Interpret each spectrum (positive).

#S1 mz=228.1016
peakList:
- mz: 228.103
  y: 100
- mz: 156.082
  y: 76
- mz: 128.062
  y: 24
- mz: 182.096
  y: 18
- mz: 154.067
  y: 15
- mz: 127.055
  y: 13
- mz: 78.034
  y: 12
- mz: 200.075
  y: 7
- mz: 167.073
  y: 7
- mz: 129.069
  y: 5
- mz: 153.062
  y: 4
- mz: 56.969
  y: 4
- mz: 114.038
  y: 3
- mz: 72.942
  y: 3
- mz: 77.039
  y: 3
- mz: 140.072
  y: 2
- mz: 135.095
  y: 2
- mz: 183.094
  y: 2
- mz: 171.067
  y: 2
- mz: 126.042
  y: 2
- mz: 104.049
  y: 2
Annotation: The ion is C14H14NO2+. Retention time: 4.5 min.
Structure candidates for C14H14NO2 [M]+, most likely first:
  2-(3-phenylpyridin-1-ium-1-yl)propanoic acid, CC(C(=O)O)[n+]1cccc(-c2ccccc2)c1: 18%
  CC(C(=O)O)[n+]1ccc(-c2ccccc2)cc1 (in silico): 7%
  3-(4-phenylpyridin-1-ium-1-yl)propanoic acid, O=C(O)CC[n+]1ccc(-c2ccccc2)cc1: 7%
  other: 68%
Peaks:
  78.034 C5H4N+
  127.055 C10H7+
  128.062 C10H8+•
  156.082 C11H10N+ loss of C3H4O2
  182.096 C13H12N+ loss of CH2O2
  228.103 precursor

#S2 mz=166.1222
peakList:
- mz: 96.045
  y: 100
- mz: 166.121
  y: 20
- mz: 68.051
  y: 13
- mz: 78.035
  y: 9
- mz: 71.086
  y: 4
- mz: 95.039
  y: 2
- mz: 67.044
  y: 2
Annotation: The ion is C10H16NO+. Retention time: 4.2 min.
Peaks:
  71.086 C5H11+ loss of C5H5NO
  78.035 C5H4N+ loss of C5H12O
  96.045 C5H6NO+ loss of C5H10
  166.121 precursor

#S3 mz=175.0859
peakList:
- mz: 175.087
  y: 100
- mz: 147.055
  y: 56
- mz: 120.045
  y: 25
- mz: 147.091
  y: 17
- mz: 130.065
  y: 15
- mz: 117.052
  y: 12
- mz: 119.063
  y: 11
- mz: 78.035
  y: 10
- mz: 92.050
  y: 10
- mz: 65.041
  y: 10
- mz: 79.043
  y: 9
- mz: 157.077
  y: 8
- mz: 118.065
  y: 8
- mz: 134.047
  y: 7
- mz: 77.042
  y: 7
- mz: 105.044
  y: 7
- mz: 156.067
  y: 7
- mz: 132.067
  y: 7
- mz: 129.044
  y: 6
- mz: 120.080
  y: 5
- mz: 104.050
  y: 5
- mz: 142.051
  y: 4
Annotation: The ion is C10H11N2O+. Retention time: 4.7 min.
Peaks:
  79.043 C5H5N+•
  92.050 C6H6N+ loss of C4H5NO
  104.050 C7H6N+ loss of C3H5NO
  105.044 C6H5N2+ loss of C4H6O
  118.065 C8H8N+ loss of C2H3NO
  120.045 C7H6NO+ loss of C3H5N
  120.080 C8H10N+ loss of C2HNO
  129.044 C8H5N2+ loss of C2H6O
  130.065 C9H8N+ loss of CH3NO
  132.067 C8H8N2+•
  134.047 C7H6N2O+•
  147.055 C8H7N2O+ loss of C2H4
  147.091 C9H11N2+ loss of CO
  157.077 C10H9N2+ loss of H2O
  175.087 precursor

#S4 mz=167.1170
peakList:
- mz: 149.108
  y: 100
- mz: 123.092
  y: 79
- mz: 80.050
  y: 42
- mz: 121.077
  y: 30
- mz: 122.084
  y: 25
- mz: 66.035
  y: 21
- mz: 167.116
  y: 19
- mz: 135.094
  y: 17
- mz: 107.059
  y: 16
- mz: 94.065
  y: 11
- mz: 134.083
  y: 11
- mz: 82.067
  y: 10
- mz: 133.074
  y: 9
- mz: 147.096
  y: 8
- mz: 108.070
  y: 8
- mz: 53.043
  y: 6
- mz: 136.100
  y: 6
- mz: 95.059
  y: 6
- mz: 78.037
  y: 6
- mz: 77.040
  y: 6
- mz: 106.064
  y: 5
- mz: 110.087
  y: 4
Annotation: Likely formula C9H14N2O ([M+H]+, ion C9H15N2O+). Likely class: Diazines. Retention time: 4.4 min.
Peaks:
  66.035 C4H4N+
  80.050 C5H6N+ loss of C4H9NO
  94.065 C6H8N+ loss of C3H7NO
  106.064 C7H8N+ loss of C2H7NO
  121.077 C7H9N2+ loss of C2H6O
  122.084 C7H10N2+•
  123.092 C7H11N2+ loss of C2H4O
  134.083 C8H10N2+•
  149.108 C9H13N2+ loss of H2O
  167.116 precursor

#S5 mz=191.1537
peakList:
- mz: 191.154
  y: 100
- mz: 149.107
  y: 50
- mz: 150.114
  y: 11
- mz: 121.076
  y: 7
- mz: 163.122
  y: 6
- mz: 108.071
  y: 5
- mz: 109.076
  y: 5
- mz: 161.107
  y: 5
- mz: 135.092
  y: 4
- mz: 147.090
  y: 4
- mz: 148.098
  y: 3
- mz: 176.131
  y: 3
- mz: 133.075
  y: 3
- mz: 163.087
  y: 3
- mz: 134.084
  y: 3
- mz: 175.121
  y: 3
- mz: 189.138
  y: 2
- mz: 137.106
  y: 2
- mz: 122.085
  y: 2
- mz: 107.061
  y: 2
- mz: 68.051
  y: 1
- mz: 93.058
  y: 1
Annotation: The ion is C12H19N2+. Retention time: 4.3 min.
Peaks:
  109.076 C6H9N2+ loss of C6H10
  121.076 C7H9N2+ loss of C5H10
  135.092 C8H11N2+ loss of C4H8
  149.107 C9H13N2+ loss of C3H6
  150.114 C9H14N2+•
  161.107 C10H13N2+ loss of C2H6
  191.154 precursor

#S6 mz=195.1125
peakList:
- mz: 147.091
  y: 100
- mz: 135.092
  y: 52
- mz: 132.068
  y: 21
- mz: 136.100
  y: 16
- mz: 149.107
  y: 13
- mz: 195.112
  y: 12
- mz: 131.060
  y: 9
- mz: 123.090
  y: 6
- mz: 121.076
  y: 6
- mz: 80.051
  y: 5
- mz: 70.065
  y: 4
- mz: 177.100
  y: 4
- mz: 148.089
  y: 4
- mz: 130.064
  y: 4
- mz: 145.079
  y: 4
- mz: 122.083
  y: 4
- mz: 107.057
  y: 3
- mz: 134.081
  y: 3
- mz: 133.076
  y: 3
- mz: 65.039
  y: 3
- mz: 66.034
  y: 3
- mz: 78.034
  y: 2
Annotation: Likely formula C10H14N2O2 ([M+H]+, ion C10H15N2O2+). Retention time: 4.2 min.
Structure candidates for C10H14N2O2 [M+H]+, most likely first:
  [3-(4,6-dimethylpyrimidin-2-yl)oxetan-3-yl]methanol, Cc1cc(C)nc(C2(CO)COC2)n1: 10%
  other: 90%
Peaks:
  70.065 C4H8N+
  121.076 C7H9N2+ loss of C3H6O2
  131.060 C8H7N2+ loss of C2H8O2
  132.068 C8H8N2+•
  135.092 C8H11N2+ loss of C2H4O2
  136.100 C8H12N2+•
  147.091 C9H11N2+ loss of CH4O2
  149.107 C9H13N2+ loss of CH2O2
  195.112 precursor

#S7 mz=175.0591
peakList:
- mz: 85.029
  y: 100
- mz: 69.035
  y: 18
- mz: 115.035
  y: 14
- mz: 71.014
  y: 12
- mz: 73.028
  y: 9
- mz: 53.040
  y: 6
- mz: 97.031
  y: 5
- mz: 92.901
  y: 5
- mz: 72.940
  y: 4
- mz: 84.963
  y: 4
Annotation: The ion is C7H11O5+. Retention time: 4.3 min.
Structure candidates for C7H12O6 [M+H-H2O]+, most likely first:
  CC(=O)OC1C(CO)OC(O)C1O: 20%
  CC(=O)OC1C(O)OC(CO)C1O: 16%
  (2,3,5-trihydroxyoxan-4-yl) acetate, CC(=O)OC1C(O)COC(O)C1O: 4%
  other: 60%
Peaks:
  69.035 C4H5O+
  73.028 C3H5O2+
  85.029 C4H5O2+ loss of C3H6O3

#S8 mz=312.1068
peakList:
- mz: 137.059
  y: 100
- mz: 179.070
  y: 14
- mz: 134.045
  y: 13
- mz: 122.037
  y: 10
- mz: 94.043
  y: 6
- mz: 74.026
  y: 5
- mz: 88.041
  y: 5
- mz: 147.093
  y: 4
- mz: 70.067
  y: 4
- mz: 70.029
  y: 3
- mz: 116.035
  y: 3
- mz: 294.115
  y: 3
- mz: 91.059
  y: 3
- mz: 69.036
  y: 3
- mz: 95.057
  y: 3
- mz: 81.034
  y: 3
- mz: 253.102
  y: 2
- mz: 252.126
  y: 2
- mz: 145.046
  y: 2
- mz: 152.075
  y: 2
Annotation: Likely formula C14H17NO7 ([M+H]+, ion C14H18NO7+). Likely class: Carboxylic acids and derivatives. Retention time: 4.3 min.
Structure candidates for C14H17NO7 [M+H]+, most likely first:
  COc1cc(CCC(=O)NC(CC(=O)O)C(=O)O)ccc1O (in silico): 17%
  other: 83%
Peaks:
  134.045 C4H8NO4+
  137.059 C8H9O2+
  179.070 C10H11O3+

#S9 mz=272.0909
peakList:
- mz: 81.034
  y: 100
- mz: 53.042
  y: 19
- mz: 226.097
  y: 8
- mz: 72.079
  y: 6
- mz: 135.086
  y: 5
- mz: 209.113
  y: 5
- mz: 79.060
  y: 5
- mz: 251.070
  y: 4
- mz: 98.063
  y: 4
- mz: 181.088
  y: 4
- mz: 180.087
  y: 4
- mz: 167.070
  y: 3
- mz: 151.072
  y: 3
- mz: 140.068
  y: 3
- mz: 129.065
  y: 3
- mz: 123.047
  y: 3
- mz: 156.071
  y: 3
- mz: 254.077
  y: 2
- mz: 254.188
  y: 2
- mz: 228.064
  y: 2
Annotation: The ion is C15H14NO4+. Retention time: 4.3 min.
Peaks:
  81.034 C5H5O+

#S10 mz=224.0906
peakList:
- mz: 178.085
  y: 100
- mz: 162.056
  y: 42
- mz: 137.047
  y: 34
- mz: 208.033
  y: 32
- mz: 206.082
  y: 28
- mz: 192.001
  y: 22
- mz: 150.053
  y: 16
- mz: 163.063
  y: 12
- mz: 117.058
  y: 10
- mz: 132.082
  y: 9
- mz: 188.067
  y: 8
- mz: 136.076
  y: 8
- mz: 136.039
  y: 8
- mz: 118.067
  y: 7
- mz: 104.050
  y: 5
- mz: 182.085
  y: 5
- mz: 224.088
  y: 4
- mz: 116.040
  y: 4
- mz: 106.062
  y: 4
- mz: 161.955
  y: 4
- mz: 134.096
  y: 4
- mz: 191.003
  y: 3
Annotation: Likely formula C11H13NO4 ([M+H]+, ion C11H14NO4+). Retention time: 4.5 min.
Peaks:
  104.050 C7H6N+
  132.082 C9H10N+ loss of C2H4O4
  136.039 C7H6NO2+ loss of C4H8O2
  136.076 C8H10NO+ loss of C3H4O3
  137.047 C7H7NO2+•
  163.063 C9H9NO2+•
  178.085 C10H12NO2+ loss of CH2O2
  206.082 C11H12NO3+ loss of H2O

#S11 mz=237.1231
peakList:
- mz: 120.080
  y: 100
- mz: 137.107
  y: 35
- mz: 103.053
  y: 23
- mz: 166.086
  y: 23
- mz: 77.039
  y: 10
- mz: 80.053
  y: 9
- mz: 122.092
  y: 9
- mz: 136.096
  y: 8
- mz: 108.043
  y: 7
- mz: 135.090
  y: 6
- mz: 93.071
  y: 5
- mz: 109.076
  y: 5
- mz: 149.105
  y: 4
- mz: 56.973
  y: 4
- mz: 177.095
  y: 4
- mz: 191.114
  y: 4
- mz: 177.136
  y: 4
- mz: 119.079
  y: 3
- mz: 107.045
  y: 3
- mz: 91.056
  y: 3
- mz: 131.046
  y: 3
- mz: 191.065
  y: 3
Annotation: The ion is C12H17N2O3+. Retention time: 4.7 min.
Peaks:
  77.039 C6H5+
  103.053 C8H7+
  108.043 C6H6NO+
  109.076 C6H9N2+
  120.080 C8H10N+
  137.107 C8H13N2+
  166.086 C9H12NO2+ loss of C3H5NO

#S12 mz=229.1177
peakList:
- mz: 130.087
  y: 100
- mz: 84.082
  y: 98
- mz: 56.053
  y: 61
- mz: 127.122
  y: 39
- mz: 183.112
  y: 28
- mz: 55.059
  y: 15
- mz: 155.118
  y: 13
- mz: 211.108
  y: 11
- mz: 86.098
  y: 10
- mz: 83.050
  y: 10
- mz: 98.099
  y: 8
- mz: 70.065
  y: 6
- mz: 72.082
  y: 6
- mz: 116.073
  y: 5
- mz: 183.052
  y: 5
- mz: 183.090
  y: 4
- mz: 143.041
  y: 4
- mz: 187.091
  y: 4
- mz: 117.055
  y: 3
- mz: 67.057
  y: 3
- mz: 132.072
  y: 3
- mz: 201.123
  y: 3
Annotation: The ion is C10H17N2O4+. Likely class: Carboxylic acids and derivatives. Retention time: 4.2 min.
Peaks:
  70.065 C4H8N+
  83.050 C5H7O+
  84.082 C5H10N+
  127.122 C7H15N2+
  130.087 C6H12NO2+ loss of C4H5NO2
  155.118 C8H15N2O+ loss of C2H2O3
  183.112 C9H15N2O2+ loss of CH2O2
  211.108 C10H15N2O3+ loss of H2O

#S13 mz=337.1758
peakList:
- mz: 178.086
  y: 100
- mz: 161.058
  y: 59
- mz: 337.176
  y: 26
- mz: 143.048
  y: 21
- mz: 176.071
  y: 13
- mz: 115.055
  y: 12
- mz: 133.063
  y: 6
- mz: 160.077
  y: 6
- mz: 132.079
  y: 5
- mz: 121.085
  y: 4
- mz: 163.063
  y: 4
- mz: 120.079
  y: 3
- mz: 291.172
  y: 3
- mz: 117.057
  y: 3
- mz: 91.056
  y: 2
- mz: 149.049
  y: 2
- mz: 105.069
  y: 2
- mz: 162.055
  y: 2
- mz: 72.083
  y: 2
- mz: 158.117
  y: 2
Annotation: Likely formula C17H24N2O5 ([M+H]+, ion C17H25N2O5+). Likely class: Carboxylic acids and derivatives. Retention time: 4.3 min.
Structure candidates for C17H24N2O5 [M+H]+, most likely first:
  CCC(C)C(NC(=O)C1Cc2cc(O)c(O)cc2C(C)N1)C(=O)O (in silico): 7%
  CC(C)CC(NC(=O)C1Cc2cc(O)c(O)cc2C(C)N1)C(=O)O (in silico): 3%
  other: 90%
Peaks:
  115.055 C9H7+
  176.071 C10H10NO2+
  178.086 C10H12NO2+
  337.176 precursor

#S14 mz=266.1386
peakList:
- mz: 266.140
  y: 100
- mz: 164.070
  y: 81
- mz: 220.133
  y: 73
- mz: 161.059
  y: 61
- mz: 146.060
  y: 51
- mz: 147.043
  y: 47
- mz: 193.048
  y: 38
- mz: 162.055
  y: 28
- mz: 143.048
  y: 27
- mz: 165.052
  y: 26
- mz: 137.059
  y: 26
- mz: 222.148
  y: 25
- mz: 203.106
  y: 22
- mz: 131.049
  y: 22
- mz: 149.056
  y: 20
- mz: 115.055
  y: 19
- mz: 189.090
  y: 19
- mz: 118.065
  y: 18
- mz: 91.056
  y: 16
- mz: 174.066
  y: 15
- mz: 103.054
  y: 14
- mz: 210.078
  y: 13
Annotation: The ion is C14H20NO4+. Retention time: 4.4 min.
Peaks:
  103.054 C8H7+
  115.055 C9H7+
  118.065 C8H8N+
  131.049 C9H7O+
  143.048 C10H7O+
  146.060 C9H8NO+
  147.043 C9H7O2+
  161.059 C10H9O2+
  162.055 C9H8NO2+
  164.070 C9H10NO2+
  189.090 C12H13O2+ loss of C2H7NO2
  203.106 C13H15O2+ loss of CH5NO2
  220.133 C13H18NO2+ loss of CH2O2
  222.148 C13H20NO2+ loss of CO2
  266.140 precursor

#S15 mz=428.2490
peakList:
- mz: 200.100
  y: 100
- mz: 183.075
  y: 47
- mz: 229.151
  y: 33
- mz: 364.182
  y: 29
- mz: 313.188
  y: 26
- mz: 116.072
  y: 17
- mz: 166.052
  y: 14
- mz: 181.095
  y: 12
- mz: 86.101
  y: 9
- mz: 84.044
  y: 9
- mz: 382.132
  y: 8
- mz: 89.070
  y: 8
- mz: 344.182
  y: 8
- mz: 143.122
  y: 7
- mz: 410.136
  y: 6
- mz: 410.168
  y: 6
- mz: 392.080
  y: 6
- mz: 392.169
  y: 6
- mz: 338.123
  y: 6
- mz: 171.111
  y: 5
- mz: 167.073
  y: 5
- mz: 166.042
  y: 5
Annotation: Likely formula C19H33N5O6 ([M+H]+, ion C19H34N5O6+). Retention time: 4.5 min.
Structure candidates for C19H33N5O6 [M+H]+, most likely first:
  CC(C)CC(NC(=O)C(CCC(N)=O)NC(=O)C(C)N)C(=O)N1CCCC1C(=O)O (in silico): 6%
  CCC(C)C(NC(=O)C(CCC(N)=O)NC(=O)C(C)N)C(=O)N1CCCC1C(=O)O (in silico): 6%
  other: 88%
Peaks:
  84.044 C4H6NO+
  166.052 C11H6N2+•
  313.188 C14H25N4O4+
  344.182 C15H26N3O6+ loss of C4H8N2

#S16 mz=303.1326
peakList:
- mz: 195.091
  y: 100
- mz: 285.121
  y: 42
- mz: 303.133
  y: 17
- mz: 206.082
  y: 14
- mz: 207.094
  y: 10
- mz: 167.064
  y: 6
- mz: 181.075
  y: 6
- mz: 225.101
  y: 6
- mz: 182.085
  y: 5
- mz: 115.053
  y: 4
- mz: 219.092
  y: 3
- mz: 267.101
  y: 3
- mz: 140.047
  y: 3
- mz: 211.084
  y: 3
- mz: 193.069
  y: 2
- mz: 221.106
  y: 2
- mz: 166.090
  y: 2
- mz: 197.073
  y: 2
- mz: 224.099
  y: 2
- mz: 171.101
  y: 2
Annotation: Likely formula C16H18N2O4 ([M+H]+, ion C16H19N2O4+). Likely class: Harmala alkaloids. Retention time: 4.6 min.
Structure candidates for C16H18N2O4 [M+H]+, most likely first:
  Aspergillspin B, OCC(O)C(O)CC(O)c1nccc2c1[nH]c1ccccc12: 57%
  other: 43%
Peaks:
  181.075 C12H9N2+
  195.091 C13H11N2+
  206.082 C11H12NO3+ loss of C5H7NO
  225.101 C14H13N2O+ loss of C2H6O3
  303.133 precursor

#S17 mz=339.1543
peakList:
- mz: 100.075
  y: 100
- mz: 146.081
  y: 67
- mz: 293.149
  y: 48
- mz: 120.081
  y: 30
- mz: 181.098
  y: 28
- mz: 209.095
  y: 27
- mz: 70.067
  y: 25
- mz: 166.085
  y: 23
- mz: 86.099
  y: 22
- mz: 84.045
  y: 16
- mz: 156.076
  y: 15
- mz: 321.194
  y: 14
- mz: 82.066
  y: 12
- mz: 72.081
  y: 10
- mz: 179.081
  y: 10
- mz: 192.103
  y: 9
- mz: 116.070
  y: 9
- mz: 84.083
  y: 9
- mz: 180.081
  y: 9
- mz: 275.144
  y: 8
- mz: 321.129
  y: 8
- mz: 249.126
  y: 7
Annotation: Likely formula C16H22N2O6 ([M+H]+, ion C16H23N2O6+). Likely class: Carboxylic acids and derivatives. Retention time: 4.5 min.
Peaks:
  72.081 C4H10N+
  82.066 C5H8N+
  84.045 C4H6NO+
  100.075 C5H10NO+
  116.070 C5H10NO2+
  120.081 C8H10N+
  146.081 C6H12NO3+
  179.081 C9H11N2O2+
  180.081 C13H10N+
  181.098 C9H13N2O2+
  192.103 C11H14NO2+
  293.149 C15H21N2O4+ loss of CH2O2

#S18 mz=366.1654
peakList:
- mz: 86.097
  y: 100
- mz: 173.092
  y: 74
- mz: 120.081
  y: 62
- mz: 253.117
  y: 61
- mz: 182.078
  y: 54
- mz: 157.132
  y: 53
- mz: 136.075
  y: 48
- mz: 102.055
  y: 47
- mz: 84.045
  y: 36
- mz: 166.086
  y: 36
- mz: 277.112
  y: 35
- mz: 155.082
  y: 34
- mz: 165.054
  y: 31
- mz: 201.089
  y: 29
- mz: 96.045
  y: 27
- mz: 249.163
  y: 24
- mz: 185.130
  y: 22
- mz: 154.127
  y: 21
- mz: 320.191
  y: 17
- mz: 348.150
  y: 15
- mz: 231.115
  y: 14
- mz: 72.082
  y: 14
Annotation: Likely formula C17H23N3O6 ([M+H]+, ion C17H24N3O6+). Retention time: 4.4 min.
Structure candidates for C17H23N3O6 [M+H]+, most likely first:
  Glu-Ala-Phe, CC(NC(=O)C(N)CCC(=O)O)C(=O)NC(Cc1ccccc1)C(=O)O: 48%
  Ala-Glu-Phe, CC(N)C(=O)NC(CCC(=O)O)C(=O)NC(Cc1ccccc1)C(=O)O: 5%
  other: 47%
Peaks:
  72.082 C4H10N+
  84.045 C4H6NO+
  86.097 C5H12N+
  96.045 C5H6NO+
  102.055 C4H8NO2+
  120.081 C8H10N+
  136.075 C8H10NO+
  155.082 C7H11N2O2+
  165.054 C9H9O3+
  166.086 C9H12NO2+
  173.092 C7H13N2O3+
  182.078 C4H12N3O5+
  201.089 C11H11N3O+•
  253.117 C12H17N2O4+

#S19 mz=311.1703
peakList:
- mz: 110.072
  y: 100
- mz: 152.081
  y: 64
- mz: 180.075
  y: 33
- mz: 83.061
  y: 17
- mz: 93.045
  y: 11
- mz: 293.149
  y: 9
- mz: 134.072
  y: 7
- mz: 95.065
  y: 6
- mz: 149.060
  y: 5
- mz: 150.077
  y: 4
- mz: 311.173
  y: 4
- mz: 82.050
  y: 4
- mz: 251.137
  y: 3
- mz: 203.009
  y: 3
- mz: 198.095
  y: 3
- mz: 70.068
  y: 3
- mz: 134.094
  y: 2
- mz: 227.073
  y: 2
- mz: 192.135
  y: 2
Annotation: Likely formula C14H22N4O4 ([M+H]+, ion C14H23N4O4+). Likely class: Carboxylic acids and derivatives. Retention time: 4.3 min.
Peaks:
  83.061 C4H7N2+
  93.045 C5H5N2+
  110.072 C5H8N3+
  134.072 C7H8N3+
  149.060 C9H9O2+
  152.081 C7H10N3O+
  311.173 precursor

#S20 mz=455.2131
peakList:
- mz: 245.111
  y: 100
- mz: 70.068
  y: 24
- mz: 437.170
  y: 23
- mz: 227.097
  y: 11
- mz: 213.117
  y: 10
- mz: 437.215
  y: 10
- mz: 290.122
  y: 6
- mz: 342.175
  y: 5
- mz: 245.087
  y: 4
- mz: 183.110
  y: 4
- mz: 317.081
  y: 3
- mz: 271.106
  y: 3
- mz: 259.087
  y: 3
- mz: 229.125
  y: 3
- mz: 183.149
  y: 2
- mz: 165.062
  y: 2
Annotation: Likely formula C20H30N4O8 ([M+H]+, ion C20H31N4O8+). Retention time: 4.2 min.
Structure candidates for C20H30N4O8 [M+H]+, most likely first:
  CC(C)C(NC(=O)C1CCC(=O)N1)C(=O)N1CCCC1C(=O)NC(CCC(=O)O)C(=O)O (in silico): 10%
  other: 90%
Peaks:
  245.087 C8H13N4O5+
  245.111 C5H17N4O7+

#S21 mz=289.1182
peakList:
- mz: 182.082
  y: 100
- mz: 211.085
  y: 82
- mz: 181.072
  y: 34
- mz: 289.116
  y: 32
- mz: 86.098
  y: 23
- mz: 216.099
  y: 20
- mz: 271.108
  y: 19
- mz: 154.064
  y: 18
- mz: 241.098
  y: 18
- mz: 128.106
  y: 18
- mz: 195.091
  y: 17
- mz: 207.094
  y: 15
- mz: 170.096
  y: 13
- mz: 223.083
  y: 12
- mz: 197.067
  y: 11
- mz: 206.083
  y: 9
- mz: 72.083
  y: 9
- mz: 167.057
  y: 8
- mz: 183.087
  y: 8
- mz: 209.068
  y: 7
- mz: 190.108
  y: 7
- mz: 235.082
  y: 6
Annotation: Likely formula C15H16N2O4 ([M+H]+, ion C15H17N2O4+). Retention time: 4.2 min.
Structure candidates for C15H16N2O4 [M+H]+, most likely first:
  OCC(O)C(O)C(O)c1nccc2c1[nH]c1ccccc12 (in silico): 15%
  other: 85%
Peaks:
  170.096 C12H12N+
  182.082 C9H12NO3+
  195.091 C13H11N2+ loss of C2H6O4
  197.067 C9H11NO4+•
  211.085 C13H11N2O+ loss of C2H6O3
  223.083 C11H13NO4+•
  241.098 C14H13N2O2+ loss of CH4O2
  271.108 C15H15N2O3+ loss of H2O
  289.116 precursor

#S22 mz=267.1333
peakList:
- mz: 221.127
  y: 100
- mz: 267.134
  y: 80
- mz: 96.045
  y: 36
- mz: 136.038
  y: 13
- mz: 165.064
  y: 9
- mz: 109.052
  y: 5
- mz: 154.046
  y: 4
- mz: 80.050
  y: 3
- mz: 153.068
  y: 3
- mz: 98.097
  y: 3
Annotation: Likely formula C13H18N2O4 ([M+H]+, ion C13H19N2O4+). Likely class: Carboxylic acids and derivatives. Retention time: 4.6 min.
Structure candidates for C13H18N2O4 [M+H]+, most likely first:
  4-methyl-2-[(2-pyridin-3-yloxyacetyl)amino]pentanoic acid, CC(C)CC(NC(=O)COc1cccnc1)C(=O)O: 24%
  other: 76%
Peaks:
  96.045 C5H6NO+
  221.127 C12H17N2O2+ loss of CH2O2
  267.134 precursor

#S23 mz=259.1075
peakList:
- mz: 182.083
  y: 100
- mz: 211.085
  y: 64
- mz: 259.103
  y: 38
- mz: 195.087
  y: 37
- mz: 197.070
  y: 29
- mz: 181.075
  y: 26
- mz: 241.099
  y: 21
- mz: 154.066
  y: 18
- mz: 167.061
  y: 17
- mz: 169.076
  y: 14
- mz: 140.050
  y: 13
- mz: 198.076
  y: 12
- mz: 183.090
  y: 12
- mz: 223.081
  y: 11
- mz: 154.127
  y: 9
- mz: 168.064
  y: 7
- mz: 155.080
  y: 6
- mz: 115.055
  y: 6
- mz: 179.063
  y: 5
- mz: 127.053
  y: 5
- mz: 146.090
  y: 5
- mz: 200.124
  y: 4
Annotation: Likely formula C14H14N2O3 ([M+H]+, ion C14H15N2O3+). Retention time: 4.4 min.
Structure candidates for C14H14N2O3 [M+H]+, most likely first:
  OCC(O)C(O)c1nccc2c1[nH]c1ccccc12 (in silico): 16%
  OC(O)C(O)Cc1nccc2c1[nH]c1ccccc12 (in silico): 3%
  other: 81%
Peaks:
  115.055 C9H7+
  140.050 C10H6N+
  154.066 C11H8N+
  167.061 C11H7N2+ loss of C3H8O3
  169.076 C11H9N2+ loss of C3H6O3
  181.075 C12H9N2+ loss of C2H6O3
  182.083 C12H10N2+•
  211.085 C13H11N2O+ loss of CH4O2
  241.099 C14H13N2O2+ loss of H2O

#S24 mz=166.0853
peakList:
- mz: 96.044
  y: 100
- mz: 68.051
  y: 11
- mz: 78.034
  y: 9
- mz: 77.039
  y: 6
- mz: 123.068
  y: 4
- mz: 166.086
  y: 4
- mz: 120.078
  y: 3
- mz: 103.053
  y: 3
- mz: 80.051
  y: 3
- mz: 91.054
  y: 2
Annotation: Likely formula C9H11NO2 ([M+H]+, ion C9H12NO2+). Retention time: 4.7 min.
Peaks:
  77.039 C6H5+ loss of C3H7NO2
  78.034 C5H4N+ loss of C4H8O2
  96.044 C5H6NO+ loss of C4H6O
  166.086 precursor

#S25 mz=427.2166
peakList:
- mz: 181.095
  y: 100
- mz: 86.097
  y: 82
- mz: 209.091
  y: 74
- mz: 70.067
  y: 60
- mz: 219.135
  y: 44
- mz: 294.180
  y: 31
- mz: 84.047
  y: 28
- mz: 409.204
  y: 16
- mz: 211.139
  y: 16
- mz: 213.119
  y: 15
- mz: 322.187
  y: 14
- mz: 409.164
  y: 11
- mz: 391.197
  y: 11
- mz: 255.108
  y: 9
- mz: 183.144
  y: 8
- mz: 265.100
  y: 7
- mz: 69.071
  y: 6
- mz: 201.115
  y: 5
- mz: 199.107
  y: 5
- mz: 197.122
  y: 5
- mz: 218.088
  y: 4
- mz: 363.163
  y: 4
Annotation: Likely formula C19H30N4O7 ([M+H]+, ion C19H31N4O7+). Likely class: Polypeptides. Retention time: 4.3 min.
Peaks:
  86.097 C5H12N+
  199.107 C9H15N2O3+
  209.091 C10H13N2O3+
  211.139 C6H19N4O4+
  213.119 C5H17N4O5+
  219.135 C9H19N2O4+
  255.108 C10H15N4O4+
  294.180 C15H24N3O3+
  322.187 C14H28NO7+
  391.197 C19H27N4O5+ loss of 2 H2O

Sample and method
Source given for the study: vinegar
Mass spectrometer: Agilent 5977B,  TripleTOF5600
Material: commercial vinegar
Study: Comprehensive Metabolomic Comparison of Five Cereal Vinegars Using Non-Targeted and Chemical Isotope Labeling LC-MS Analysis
